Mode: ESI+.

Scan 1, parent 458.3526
strong (>30%): 121.0659 [C8H9O+] 133.0864 165.0921 [C10H13O2+] 247.2076 [C17H27O+] 291.2325 315.1842
medium (5-30%): 89.0607 133.0327 147.0823 209.1173 [C12H17O3+]
Annotation: Ion C25H48NO6+, likely [M+NH4]+ of C25H44O6; structure open. Likely class: Benzene and substituted derivatives. Observed at 460 s.
Structure candidates for C25H44O6 [M+NH4]+, most likely first: CCCCCCC(C)(C)c1ccc(OCCOCCOCCOCCOCCO)cc1 43%; CCCCCCCCCc1ccc(OCCOCCOCCOCCOCCO)cc1 11%; CCCCCC(C)(CC)c1ccc(OCCOCCOCCOCCOCCO)cc1 4%; CCC(C)CCC(CC)c1ccc(OCCOCCOCCOCCOCCO)cc1 4%; other 38%

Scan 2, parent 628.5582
strong (>30%): 383.3205 411.3497 [C25H47O4+] 467.4160
medium (5-30%): 155.1423 [C10H19O+] 183.1748 [C12H23O+] 384.3226 412.3559 439.3824 [C27H51O4+] 440.3852 468.4186
Annotation: Ion C37H74NO6+, likely [M+NH4]+ of C37H70O6; structure open. Likely class: Glycerolipids. Observed at 470 s.

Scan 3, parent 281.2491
strong (>30%): 81.0702 [C6H9+] 95.0854 [C7H11+] 97.1026 [C7H13+] 105.0706 [C8H9+] 107.0863 [C8H11+] 109.1024 [C8H13+] 119.0849 [C9H11+] 121.1018 [C9H13+] 133.1021 [C10H13+] 147.1170 [C11H15+]
Annotation: The ion is C18H33O2+. Observed at 513 s.

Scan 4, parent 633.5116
strong (>30%): 633.5114 [C37H70NaO6+ precursor]
medium (5-30%): 383.3184 [C23H43O4+] 411.3496 [C25H47O4+] 412.3531 433.3315 [C25H46NaO4+] 439.3815 [C27H51O4+] 467.4128 [C29H55O4+]
weak (<5%): 183.1756 [C12H23O+] 405.2999 [C23H42NaO4+] 489.3961 [C29H54NaO4+]
Annotation: Ion C37H70NaO6+, likely [M+Na]+ of C37H70O6; structure open. Likely class: Glycerolipids. Observed at 514 s.

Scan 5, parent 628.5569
strong (>30%): 383.3193 [C23H43O4+] 411.3507 [C25H47O4+] 439.3828 467.4134 [C29H55O4+]
medium (5-30%): 127.1115 [C8H15O+] 183.1756 [C12H23O+] 384.3176 412.3545 433.3315 468.4182
Annotation: Ion C37H74NO6+, likely [M+NH4]+ of C37H70O6; structure open. Likely class: Glycerolipids. Observed at 558 s.

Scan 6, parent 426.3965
strong (>30%): 165.0911 [C10H13O2+] 226.2171 [C14H28NO+]
medium (5-30%): 164.0800 177.0927 191.1095 198.1852 [C12H24NO+] 227.2201 244.2258 [C14H30NO2+] 254.2456 [C16H32NO+] 282.2791 [C18H36NO+]
Annotation: Ion C26H52NO3+, likely [M+H]+ of C26H51NO3; structure open. Likely class: Fatty Acyls. Observed at 603 s.
Structure candidates for C26H51NO3 [M+H]+, most likely first: 2-(dodecanoylamino)ethyl dodecanoate, CCCCCCCCCCCC(=O)NCCOC(=O)CCCCCCCCCCC 14%; CCCCCCCCCCCC(=O)N(CCO)C(=O)CCCCCCCCCCC (in silico) 8%; other 78%

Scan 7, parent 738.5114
strong (>30%): 597.4910 [C39H65O4+] 598.4944
medium (5-30%): 599.4969 601.5220 [C39H69O4+]
weak (<5%): 263.2372 [C18H31O+]
Annotation: Ion C41H73NO8P+, likely [M+H]+ of C41H72NO8P; structure open. Likely class: Glycerophospholipids. Observed at 604 s.

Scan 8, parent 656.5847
strong (>30%): 355.2858 [C21H39O4+] 437.3651 521.4595
medium (5-30%): 356.2891 381.3032 383.3170 [C23H43O4+] 438.3696 465.3930 522.4629 543.4446
Annotation: The ion is C39H78NO6+. Observed at 609 s.

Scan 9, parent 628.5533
strong (>30%): 355.2841 [C21H39O4+] 383.3170 [C23H43O4+] 523.4744 [C33H63O4+]
medium (5-30%): 211.2046 [C14H27O+] 239.2383 [C16H31O+] 356.2900 384.3203 524.4772 545.4595 625.0349
Annotation: The ion is C37H74NO6+. Likely class: Glycerolipids. Observed at 633 s.

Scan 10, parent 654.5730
strong (>30%): 355.2863 383.3192 [C23H43O4+] 409.3361 549.4915 [C35H65O4+]
medium (5-30%): 265.2558 356.2902 381.3022 [C23H41O4+] 384.3225 410.3387 550.4915 [C38H64NO+]
Annotation: The ion is C39H76NO6+. Observed at 644 s.

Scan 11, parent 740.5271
strong (>30%): 599.5065 [C39H67O4+] 600.5100
medium (5-30%): 263.2381 [C18H31O+] 306.2813 [C20H36NO+] 337.2757 601.5159
Annotation: Ion C41H75NO8P+, likely [M+H]+ of C41H74NO8P; structure open. Likely class: Glycerophospholipids. Observed at 644 s.

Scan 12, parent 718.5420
strong (>30%): 577.5229 [C37H69O4+] 578.5262
medium (5-30%): 239.2372 [C16H31O+] 265.2545 [C18H33O+] 574.4955 [C33H69NO4P+] 575.5000 579.5302
weak (<5%): 573.4918 [C37H65O4+]
Annotation: Ion C39H77NO8P+, likely [M+H]+ of C39H76NO8P; structure open. Likely class: Glycerophospholipids. Observed at 648 s.

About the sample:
Source given for the study: food metagenome
MS platform: maXis
This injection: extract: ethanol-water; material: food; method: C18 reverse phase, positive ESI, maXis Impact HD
Dataset: GFOP - Food - Plate1-26;28
MassIVE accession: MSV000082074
